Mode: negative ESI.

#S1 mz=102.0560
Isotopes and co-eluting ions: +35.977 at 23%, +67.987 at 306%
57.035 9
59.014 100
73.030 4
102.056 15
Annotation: Composition C4H8NO2-; not identified further. Possibly formed in the source. (p = 1.00). Observed at 275 s. CE 30.
Annotated peaks: 57.035 C3H5O- | 59.014 C2H3O2- | 73.030 C3H5O2- | 102.056 precursor

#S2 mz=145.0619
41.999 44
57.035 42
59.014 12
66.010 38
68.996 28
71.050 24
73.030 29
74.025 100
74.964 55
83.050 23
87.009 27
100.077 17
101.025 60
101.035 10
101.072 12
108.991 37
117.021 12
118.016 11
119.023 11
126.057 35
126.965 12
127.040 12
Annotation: Likely formula C5H10N2O3 ([M-H]-, ion C5H9N2O3-). Class: Carboxylic acids and derivatives. (p = 0.99). Observed at 275 s. CE 30.
Annotated peaks: 41.999 CNO- | 57.035 C3H5O- | 59.014 C2H3O2- | 71.050 C4H7O- | 73.030 C3H5O2- | 74.025 C2H4NO2- | 87.009 C3H3O3- | 101.025 C4H5O3- | 101.035 C3H5N2O2- | 101.072 C4H9N2O-

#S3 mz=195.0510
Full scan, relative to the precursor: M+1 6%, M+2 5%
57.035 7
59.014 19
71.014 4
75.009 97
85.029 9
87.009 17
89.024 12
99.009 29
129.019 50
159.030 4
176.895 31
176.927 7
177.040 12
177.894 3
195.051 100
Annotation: C6H12O7, [M-H]-: Gluconic acid or an isomer (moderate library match). O=C(O)C(O)C(O)C(O)C(O)CO. Class: Organooxygen compounds. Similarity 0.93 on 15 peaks. Observed at 275 s. CE 30.
Annotated peaks: 57.035 C3H5O- | 59.014 C2H3O2- | 71.014 C3H3O2- | 75.009 C2H3O3- | 85.029 C4H5O2- | 87.009 C3H3O3- | 89.024 C3H5O3- | 99.009 C4H3O3- | 129.019 C5H5O4- | 159.030 C6H7O5- | 177.040 C6H9O6- | 195.051 precursor

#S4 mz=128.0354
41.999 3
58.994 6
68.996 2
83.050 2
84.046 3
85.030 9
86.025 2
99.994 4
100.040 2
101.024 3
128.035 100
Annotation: Composition C5H6NO3-; not identified further. (p = 0.99). Observed at 275 s. CE 30.
Annotated peaks: 41.999 CNO- | 84.046 C4H6NO- | 85.030 C4H5O2- | 86.025 C3H4NO2- | 100.040 C4H6NO2- | 101.024 C4H5O3- | 128.035 precursor

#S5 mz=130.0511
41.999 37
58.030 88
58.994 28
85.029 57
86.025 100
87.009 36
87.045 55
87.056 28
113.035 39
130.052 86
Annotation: Composition C5H8NO3-; not identified further. Possibly formed in the source. (p = 0.97). Observed at 275 s. CE 30.
Annotated peaks: 41.999 CNO- | 58.030 C2H4NO- | 85.029 C4H5O2- | 86.025 C3H4NO2- | 87.009 C3H3O3- | 87.045 C4H7O2- | 130.052 precursor

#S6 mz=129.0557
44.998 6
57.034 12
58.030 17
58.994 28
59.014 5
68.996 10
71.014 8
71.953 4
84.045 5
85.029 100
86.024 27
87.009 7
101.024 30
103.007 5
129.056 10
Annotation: Composition C6H9O3-; not identified further. (p = 1.00). Observed at 276 s. CE 30.
Annotated peaks: 44.998 CHO2- | 57.034 C3H5O- | 59.014 C2H3O2- | 71.014 C3H3O2- | 85.029 C4H5O2- | 87.009 C3H3O3- | 101.024 C4H5O3- | 129.056 precursor

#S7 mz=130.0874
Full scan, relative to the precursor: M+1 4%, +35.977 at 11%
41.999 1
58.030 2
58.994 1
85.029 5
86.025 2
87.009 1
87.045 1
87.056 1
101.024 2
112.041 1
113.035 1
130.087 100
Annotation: Composition C6H12NO2-; not identified further. (p = 1.00). Observed at 276 s. CE 30.
Annotated peaks: 41.999 CNO- | 58.030 C2H4NO- | 85.029 C4H5O2- | 86.025 C3H4NO2- | 87.045 C4H7O2- | 130.087 precursor

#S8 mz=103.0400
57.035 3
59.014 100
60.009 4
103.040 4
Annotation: Composition C4H7O3-; not identified further. (p = 1.00). Observed at 276 s. CE 30.
Annotated peaks: 59.014 C2H3O2- | 103.040 precursor

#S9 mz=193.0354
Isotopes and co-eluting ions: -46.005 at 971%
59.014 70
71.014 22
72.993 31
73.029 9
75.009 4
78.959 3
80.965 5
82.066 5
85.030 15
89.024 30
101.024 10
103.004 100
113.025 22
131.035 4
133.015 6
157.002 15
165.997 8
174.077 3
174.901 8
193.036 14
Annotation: Composition C6H9O7-; not identified further. Class: Organooxygen compounds. (p = 1.00). Observed at 277 s. CE 30.
Annotated peaks: 59.014 C2H3O2- | 71.014 C3H3O2- | 72.993 C2HO3- | 73.029 C3H5O2- | 85.030 C4H5O2- | 89.024 C3H5O3- | 101.024 C4H5O3- | 103.004 C3H3O4- | 113.025 C5H5O3- | 133.015 C4H5O5- | 193.036 precursor

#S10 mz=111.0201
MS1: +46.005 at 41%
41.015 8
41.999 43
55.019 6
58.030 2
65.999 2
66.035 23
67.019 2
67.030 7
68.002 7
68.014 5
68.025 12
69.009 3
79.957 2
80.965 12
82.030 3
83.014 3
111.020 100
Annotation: Likely formula C4H4N2O2 ([M-H]-, ion C4H3N2O2-). (p = 0.99). Observed at 277 s. CE 30.
Annotated peaks: 41.999 CNO- | 55.019 C3H3O- | 65.999 C3NO- | 67.030 C3H3N2- | 68.002 C2N2O-• | 68.014 C3H2NO- | 69.009 C2HN2O- | 111.020 precursor
Possible structures for C4H4N2O2 [M-H]- (probability): Uracil, O=c1cc[nH]c(=O)[nH]1, p=0.12 | 5-methylimidazole-2,4-dione, CC1=NC(=O)NC1=O, p=0.08 | none of these, p=0.80

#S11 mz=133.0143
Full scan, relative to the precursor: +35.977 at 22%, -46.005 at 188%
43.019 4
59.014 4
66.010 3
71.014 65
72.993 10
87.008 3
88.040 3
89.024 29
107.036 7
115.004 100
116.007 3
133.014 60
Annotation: Composition C4H5O5-; not identified further. Class: Hydroxy acids and derivatives. (p = 1.00). Observed at 279 s. CE 30.
Annotated peaks: 43.019 C2H3O- | 71.014 C3H3O2- | 72.993 C2HO3- | 89.024 C3H5O3- | 115.004 C4H3O4- | 133.014 precursor

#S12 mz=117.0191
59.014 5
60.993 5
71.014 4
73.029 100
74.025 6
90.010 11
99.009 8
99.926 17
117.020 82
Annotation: Composition C4H5O4-; not identified further. (p = 1.00). Observed at 279 s. CE 30.
Annotated peaks: 59.014 C2H3O2- | 60.993 CHO3- | 73.029 C3H5O2- | 99.009 C4H3O3- | 117.020 precursor

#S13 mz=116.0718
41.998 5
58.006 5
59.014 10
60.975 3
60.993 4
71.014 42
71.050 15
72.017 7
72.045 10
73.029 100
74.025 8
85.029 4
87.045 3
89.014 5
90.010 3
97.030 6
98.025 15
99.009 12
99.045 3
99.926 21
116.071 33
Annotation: Likely formula C5H11NO2 ([M-H]-, ion C5H10NO2-). Class: Carboxylic acids and derivatives. (p = 0.90). Observed at 279 s. CE 30.
Annotated peaks: 41.998 CNO- | 59.014 C2H3O2- | 71.014 C3H3O2- | 71.050 C4H7O- | 72.045 C3H6NO- | 73.029 C3H5O2- | 74.025 C2H4NO2- | 85.029 C4H5O2- | 116.071 precursor

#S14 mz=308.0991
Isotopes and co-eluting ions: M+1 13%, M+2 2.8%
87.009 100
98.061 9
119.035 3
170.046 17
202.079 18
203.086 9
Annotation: Level 2: N-acetylneuraminate | C11H19NO9 | [M-H]- | CC(=O)NC1C(O)CC(O)(C(=O)O)OC1C(O)C(O)CO The spectrum does not separate it from Aceneuramic acid (CC(=O)NC(C(O)CC(=O)C(=O)O)C(O)C(O)C(O)CO). Belongs to Organooxygen compounds. Observed at 279 s. CE 30.
Annotated peaks: 87.009 C3H3O3- | 98.061 C5H8NO- | 119.035 C4H7O4- | 170.046 C7H8NO4-

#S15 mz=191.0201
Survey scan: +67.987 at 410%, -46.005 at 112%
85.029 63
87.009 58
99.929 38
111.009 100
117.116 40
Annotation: Composition C6H7O7-; not identified further. (p = 1.00). Observed at 280 s. CE 30.
Annotated peaks: 85.029 C4H5O2- | 87.009 C3H3O3- | 111.009 C5H3O3-

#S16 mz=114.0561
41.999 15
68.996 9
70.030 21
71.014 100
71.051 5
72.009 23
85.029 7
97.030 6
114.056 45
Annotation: Composition C5H8NO2-; not identified further. Possibly formed in the source. (p = 1.00). Observed at 280 s. CE 30.
Annotated peaks: 41.999 CNO- | 70.030 C3H4NO- | 71.014 C3H3O2- | 71.051 C4H7O- | 72.009 C2H2NO2- | 85.029 C4H5O2- | 97.030 C5H5O2- | 114.056 precursor

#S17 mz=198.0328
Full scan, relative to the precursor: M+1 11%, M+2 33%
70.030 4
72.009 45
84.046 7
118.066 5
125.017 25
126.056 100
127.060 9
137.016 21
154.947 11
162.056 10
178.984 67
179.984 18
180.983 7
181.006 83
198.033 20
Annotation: Likely formula C9H10ClNO2 ([M-H]-, ion C9H9ClNO2-). Class: Carboxylic acids and derivatives. (p = 0.99). Observed at 281 s. CE 30.
Annotated peaks: 72.009 C2H2NO2- | 84.046 C4H6NO- | 118.066 C8H8N- | 125.017 C7H6Cl- | 126.056 C6H8NO2- | 137.016 C8H6Cl- | 162.056 C9H8NO2- | 181.006 C9H6ClO2- | 198.033 precursor
Possible structures for C9H10ClNO2 [M-H]- (probability): 2-Chloro-phenylalanine, NC(Cc1ccccc1Cl)C(=O)O, p=0.59 | 3-chloro-phenylalanine, NC(Cc1cccc(Cl)c1)C(=O)O, p=0.04 | none of these, p=0.37

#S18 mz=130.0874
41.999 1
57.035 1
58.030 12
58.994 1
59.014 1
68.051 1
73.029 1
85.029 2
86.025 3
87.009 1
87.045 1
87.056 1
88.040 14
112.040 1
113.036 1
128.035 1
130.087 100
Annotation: Composition C6H12NO2-; not identified further. (p = 1.00). Observed at 281 s. CE 30.
Annotated peaks: 41.999 CNO- | 57.035 C3H5O- | 58.030 C2H4NO- | 59.014 C2H3O2- | 68.051 C4H6N- | 73.029 C3H5O2- | 85.029 C4H5O2- | 86.025 C3H4NO2- | 87.045 C4H7O2- | 88.040 C3H6NO2- | 130.087 precursor

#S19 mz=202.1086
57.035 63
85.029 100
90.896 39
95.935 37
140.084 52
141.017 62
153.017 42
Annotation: Composition C9H16NO4-; not identified further. (p = 0.95). Observed at 282 s. CE 30.
Annotated peaks: 57.035 C3H5O- | 85.029 C4H5O2-

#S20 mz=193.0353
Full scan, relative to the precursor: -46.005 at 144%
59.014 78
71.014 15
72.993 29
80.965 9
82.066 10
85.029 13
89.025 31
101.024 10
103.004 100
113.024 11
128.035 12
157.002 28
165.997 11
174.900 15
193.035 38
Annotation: Composition C6H9O7-; not identified further. Class: Organooxygen compounds. (p = 1.00). Observed at 282 s. CE 30.
Annotated peaks: 59.014 C2H3O2- | 71.014 C3H3O2- | 72.993 C2HO3- | 85.029 C4H5O2- | 89.025 C3H5O3- | 101.024 C4H5O3- | 103.004 C3H3O4- | 113.024 C5H5O3- | 193.035 precursor

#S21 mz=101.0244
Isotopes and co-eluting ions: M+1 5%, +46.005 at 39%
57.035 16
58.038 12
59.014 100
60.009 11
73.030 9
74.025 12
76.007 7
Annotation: Composition C4H5O3-; not identified further. Possibly formed in the source. (p = 1.00). Observed at 283 s. CE 30.
Annotated peaks: 57.035 C3H5O- | 59.014 C2H3O2- | 73.030 C3H5O2-

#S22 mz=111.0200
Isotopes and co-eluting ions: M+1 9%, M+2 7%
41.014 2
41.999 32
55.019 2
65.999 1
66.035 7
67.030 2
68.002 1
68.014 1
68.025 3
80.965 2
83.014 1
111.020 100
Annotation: Composition C4H3N2O2-; not identified further. (p = 1.00). Observed at 283 s. CE 30.
Annotated peaks: 41.999 CNO- | 55.019 C3H3O- | 67.030 C3H3N2- | 68.014 C3H2NO- | 111.020 precursor

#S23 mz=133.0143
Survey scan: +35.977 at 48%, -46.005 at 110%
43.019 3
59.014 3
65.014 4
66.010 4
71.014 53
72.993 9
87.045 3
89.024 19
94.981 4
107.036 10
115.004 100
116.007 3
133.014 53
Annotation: Putatively Malic acid (C4H6O5, [M-H]-): O=C(O)CC(O)C(=O)O. (Organic acids and derivatives > Hydroxy acids and derivatives). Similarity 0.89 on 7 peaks. Observed at 284 s. CE 30.
Annotated peaks: 43.019 C2H3O- | 59.014 C2H3O2- acetate or sugar cross-ring ion | 71.014 C3H3O2- | 72.993 C2HO3- | 89.024 C3H5O3- | 115.004 C4H3O4- | 133.014 precursor

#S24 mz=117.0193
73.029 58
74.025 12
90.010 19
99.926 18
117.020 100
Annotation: Composition C4H5O4-; not identified further. (p = 1.00). Observed at 284 s. CE 30.
Annotated peaks: 73.029 C3H5O2- | 117.020 precursor

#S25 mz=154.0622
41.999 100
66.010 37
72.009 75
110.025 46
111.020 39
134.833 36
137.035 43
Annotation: Composition C6H8N3O2-; not identified further. (p = 1.00). Observed at 284 s. CE 30.
Annotated peaks: 41.999 CNO- | 72.009 C2H2NO2- | 110.025 C5H4NO2- | 111.020 C4H3N2O2- | 137.035 C6H5N2O2-

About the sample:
Instrument: Thermo Orbitrap Exploris 120
Run type: pooled QC
Sample: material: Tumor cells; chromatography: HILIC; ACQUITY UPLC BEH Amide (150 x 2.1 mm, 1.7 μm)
Data set: Comparative Untargeted Metabolomics of TIGAR-Knockout and Control HT29 CL.16E Cells
